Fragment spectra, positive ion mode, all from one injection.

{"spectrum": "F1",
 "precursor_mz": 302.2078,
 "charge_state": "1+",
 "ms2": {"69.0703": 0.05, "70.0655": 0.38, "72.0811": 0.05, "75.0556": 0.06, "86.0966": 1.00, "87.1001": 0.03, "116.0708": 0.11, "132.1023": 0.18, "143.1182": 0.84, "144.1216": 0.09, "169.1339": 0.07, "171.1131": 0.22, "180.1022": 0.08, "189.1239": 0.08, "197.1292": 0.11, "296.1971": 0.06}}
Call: Level 3: related to the [M+H]+ ion of Gly-Ile, CCC(C)C(NC(=O)CN)C(=O)O, with +C6H11NO (+113.0841 Da). That gives C14H27N3O4 ([M+H]+). The link is tentative. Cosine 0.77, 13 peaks. Retention 2.6 min.
Annotated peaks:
  69.0703 C5H9+
  70.0655 C4H8N+
  72.0811 C4H10N+
  75.0556 C2H7N2O+
  86.0966 C5H12N+
  116.0708 C5H10NO2+
  132.1023 C6H14NO2+
  143.1182 C7H15N2O+
  169.1339 C9H17N2O+
  171.1131 C8H15N2O2+
  189.1239 C8H17N2O3+
  197.1292 C10H17N2O2+

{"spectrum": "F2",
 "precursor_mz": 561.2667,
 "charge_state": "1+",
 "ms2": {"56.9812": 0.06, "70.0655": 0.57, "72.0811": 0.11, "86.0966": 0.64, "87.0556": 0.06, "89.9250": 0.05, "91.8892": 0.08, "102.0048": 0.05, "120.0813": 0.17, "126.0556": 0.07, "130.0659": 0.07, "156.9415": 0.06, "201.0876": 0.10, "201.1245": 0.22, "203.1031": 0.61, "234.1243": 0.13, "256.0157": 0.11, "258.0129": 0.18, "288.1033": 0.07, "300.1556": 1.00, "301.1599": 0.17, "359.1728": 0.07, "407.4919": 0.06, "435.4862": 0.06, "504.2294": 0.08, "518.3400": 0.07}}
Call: Likely formula C26H36N6O8 ([M+H]+, ion C26H37N6O8+). Likely class: Polypeptides. Retention 2.6 min.
Annotated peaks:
  70.0655 C4H8N+
  72.0811 C4H10N+
  86.0966 C5H12N+
  87.0556 C3H7N2O+
  120.0813 C8H10N+
  126.0556 C6H8NO2+
  130.0659 C9H8N+
  201.0876 C8H13N2O4+
  201.1245 C9H17N2O3+
  203.1031 C8H15N2O4+
  234.1243 C12H16N3O2+
  288.1033 C19H14NO2+
  300.1556 C13H22N3O5+
  359.1728 C18H23N4O4+
Chance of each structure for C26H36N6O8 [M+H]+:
  NC(=O)CC(N)C(=O)NC(Cc1ccccc1)C(=O)N1CCCC1C(=O)N1CCCC1C(=O)NC(CO)C(=O)O (in silico): 0.22
  something else: 0.78

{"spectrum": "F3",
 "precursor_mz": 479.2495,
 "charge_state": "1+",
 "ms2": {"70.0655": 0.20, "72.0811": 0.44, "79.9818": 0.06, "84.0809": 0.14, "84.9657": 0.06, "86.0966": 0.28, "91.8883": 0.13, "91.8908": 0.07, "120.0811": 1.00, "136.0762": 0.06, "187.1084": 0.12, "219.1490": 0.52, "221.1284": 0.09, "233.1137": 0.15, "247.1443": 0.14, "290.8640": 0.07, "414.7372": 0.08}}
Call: Likely formula C23H34N4O7 ([M+H]+, ion C23H35N4O7+). Likely class: Polypeptides. Retention 2.6 min.
Annotated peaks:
  70.0655 C4H8N+
  72.0811 C4H10N+
  84.0809 C5H10N+
  86.0966 C5H12N+
  120.0811 C8H10N+
  136.0762 C8H10NO+
  187.1084 C8H15N2O3+
  219.1490 C13H19N2O+
  221.1284 C12H17N2O2+
  233.1137 C9H17N2O5+
  247.1443 C14H19N2O2+
Chance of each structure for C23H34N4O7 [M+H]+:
  CC(C)C(NC(=O)C(CC(=O)O)NC(=O)C(NC(=O)C(N)Cc1ccccc1)C(C)C)C(=O)O (in silico): 0.21
  something else: 0.79

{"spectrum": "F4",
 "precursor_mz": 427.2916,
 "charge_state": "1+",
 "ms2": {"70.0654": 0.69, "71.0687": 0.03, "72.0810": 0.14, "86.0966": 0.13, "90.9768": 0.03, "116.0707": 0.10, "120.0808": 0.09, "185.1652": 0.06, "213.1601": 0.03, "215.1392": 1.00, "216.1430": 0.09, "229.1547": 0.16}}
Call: Likely formula C21H38N4O5 ([M+H]+, ion C21H39N4O5+). Likely class: Polypeptides. Retention 2.6 min.
Annotated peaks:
  70.0654 C4H8N+
  72.0810 C4H10N+
  86.0966 C5H12N+
  116.0707 C5H10NO2+
  120.0808 C8H10N+
  185.1652 C10H21N2O+
  215.1392 C10H19N2O3+
  229.1547 C11H21N2O3+
Chance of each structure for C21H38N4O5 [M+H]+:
  CC(C)CC(NC(=O)C(N)C(C)C)C(=O)N1CCCC1C(=O)NC(C(=O)O)C(C)C: 0.15
  CCC(C)C(NC(=O)C(N)C(C)C)C(=O)N1CCCC1C(=O)NC(C(=O)O)C(C)C (in silico): 0.07
  something else: 0.78

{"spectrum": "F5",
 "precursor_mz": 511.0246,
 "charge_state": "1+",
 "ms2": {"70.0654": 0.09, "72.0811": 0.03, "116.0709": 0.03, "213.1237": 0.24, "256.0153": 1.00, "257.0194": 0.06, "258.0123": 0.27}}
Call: Unassigned. Retention 2.6 min.

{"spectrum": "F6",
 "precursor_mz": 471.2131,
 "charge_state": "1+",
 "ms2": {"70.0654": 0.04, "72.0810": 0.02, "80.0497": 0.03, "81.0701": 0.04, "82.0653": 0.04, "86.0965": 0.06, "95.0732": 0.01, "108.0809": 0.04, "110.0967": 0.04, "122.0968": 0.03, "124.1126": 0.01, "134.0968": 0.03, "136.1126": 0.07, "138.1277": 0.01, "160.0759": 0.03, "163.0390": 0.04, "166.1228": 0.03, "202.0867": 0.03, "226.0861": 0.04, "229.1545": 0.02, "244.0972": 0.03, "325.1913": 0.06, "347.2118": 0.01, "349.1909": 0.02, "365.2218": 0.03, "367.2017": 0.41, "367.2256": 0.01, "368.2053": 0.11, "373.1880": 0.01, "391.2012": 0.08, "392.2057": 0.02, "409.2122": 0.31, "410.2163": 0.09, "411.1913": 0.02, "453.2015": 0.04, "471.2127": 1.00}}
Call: Likely formula C25H30N2O7 ([M+H]+, ion C25H31N2O7+). Retention 2.6 min.
Annotated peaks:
  70.0654 C4H8N+
  80.0497 C5H6N+
  81.0701 C6H9+
  82.0653 C5H8N+
  86.0965 C5H12N+
  108.0809 C7H10N+
  110.0967 C7H12N+
  122.0968 C8H12N+
  134.0968 C9H12N+
  136.1126 C9H14N+
  160.0759 C10H10NO+
  163.0390 C9H7O3+
  166.1228 C10H16NO+
  202.0867 C12H12NO2+
  226.0861 C14H12NO2+
  229.1545 C11H21N2O3+
  244.0972 C14H14NO3+
  325.1913 C20H25N2O2+
  349.1909 C22H25N2O2+
  365.2218 C23H29N2O2+
  367.2017 C22H27N2O3+
  391.2012 C24H27N2O3+ (CH4O4 lost)
  409.2122 C24H29N2O4+ (CH2O3 lost)
  411.1913 C23H27N2O5+ (C2H4O2 lost)
  453.2015 C25H29N2O6+ (H2O lost)
  471.2127 C25H31N2O7+ precursor

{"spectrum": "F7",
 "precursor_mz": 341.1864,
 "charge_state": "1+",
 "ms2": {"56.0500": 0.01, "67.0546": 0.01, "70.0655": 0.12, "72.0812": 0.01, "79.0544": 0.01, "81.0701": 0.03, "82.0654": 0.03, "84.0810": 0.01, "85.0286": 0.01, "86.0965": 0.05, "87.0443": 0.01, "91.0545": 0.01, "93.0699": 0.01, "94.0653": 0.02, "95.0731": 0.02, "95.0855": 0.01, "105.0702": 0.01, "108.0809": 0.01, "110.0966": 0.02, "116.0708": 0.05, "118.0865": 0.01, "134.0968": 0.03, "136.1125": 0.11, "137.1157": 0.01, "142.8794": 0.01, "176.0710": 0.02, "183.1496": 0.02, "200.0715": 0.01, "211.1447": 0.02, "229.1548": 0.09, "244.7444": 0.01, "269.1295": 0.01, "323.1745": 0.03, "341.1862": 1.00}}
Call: Likely formula C20H24N2O3 ([M+H]+, ion C20H25N2O3+). Retention 2.6 min.
Annotated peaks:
  56.0500 C3H6N+
  67.0546 C5H7+
  70.0655 C4H8N+
  72.0812 C4H10N+
  79.0544 C6H7+
  81.0701 C6H9+
  82.0654 C5H8N+
  84.0810 C5H10N+
  85.0286 C4H5O2+
  86.0965 C5H12N+
  87.0443 C4H7O2+
  91.0545 C7H7+
  93.0699 C7H9+
  94.0653 C6H8N+
  95.0855 C7H11+
  105.0702 C8H9+
  108.0809 C7H10N+
  110.0966 C7H12N+
  116.0708 C5H10NO2+
  118.0865 C5H12NO2+
  134.0968 C9H12N+
  136.1125 C9H14N+
  176.0710 C10H10NO2+
  183.1496 C10H19N2O+
  200.0715 C12H10NO2+
  211.1447 C11H19N2O2+
  269.1295 C16H17N2O2+ (C4H8O lost)
  341.1862 C20H25N2O3+ precursor
Chance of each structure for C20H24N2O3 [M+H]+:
  3-hydroxyquinidine, C=CC1(O)CN2CCC1CC2C(O)c1ccnc2ccc(OC)cc12: 0.09
  C=CC1CN2CCC1CC2C(O)C1=c2cc(OC)ccc2=NC(=O)C1: 0.08
  C=CC1CN2CCC1CC2C(O)C1=C2OC2Nc2ccc(OC)cc21: 0.03
  something else: 0.80

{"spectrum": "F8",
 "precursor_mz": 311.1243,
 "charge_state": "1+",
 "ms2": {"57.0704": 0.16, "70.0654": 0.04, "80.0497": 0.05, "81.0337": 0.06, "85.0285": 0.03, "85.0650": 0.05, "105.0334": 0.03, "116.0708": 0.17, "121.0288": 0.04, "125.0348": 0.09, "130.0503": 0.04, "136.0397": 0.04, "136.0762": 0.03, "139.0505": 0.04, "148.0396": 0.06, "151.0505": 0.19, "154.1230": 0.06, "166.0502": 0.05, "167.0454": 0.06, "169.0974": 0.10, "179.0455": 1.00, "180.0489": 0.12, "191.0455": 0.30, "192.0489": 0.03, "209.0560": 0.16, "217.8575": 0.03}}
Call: Ion formula C14H19N2O6+; adduct and structure open. Retention 2.6 min.
Annotated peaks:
  57.0704 C4H9+
  70.0654 C4H8N+
  80.0497 C5H6N+
  81.0337 C5H5O+
  85.0650 C5H9O+
  116.0708 C5H10NO2+
  121.0288 C7H5O2+
  125.0348 C5H5N2O2+
  148.0396 C8H6NO2+
  151.0505 C7H7N2O2+
  154.1230 C9H16NO+
  166.0502 C8H8NO3+
  167.0454 C7H7N2O3+
  169.0974 C8H13N2O2+
  179.0455 C8H7N2O3+
  191.0455 C9H7N2O3+
  209.0560 C9H9N2O4+

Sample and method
Organism or sample type: Homo sapiens
Acquired on: Q Exactive
Preparation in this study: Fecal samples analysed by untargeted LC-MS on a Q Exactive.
This injection: material: feces; clinical group: inflammatory bowel disease
Dataset: IBD Stool Samples Metabolomics
Accession: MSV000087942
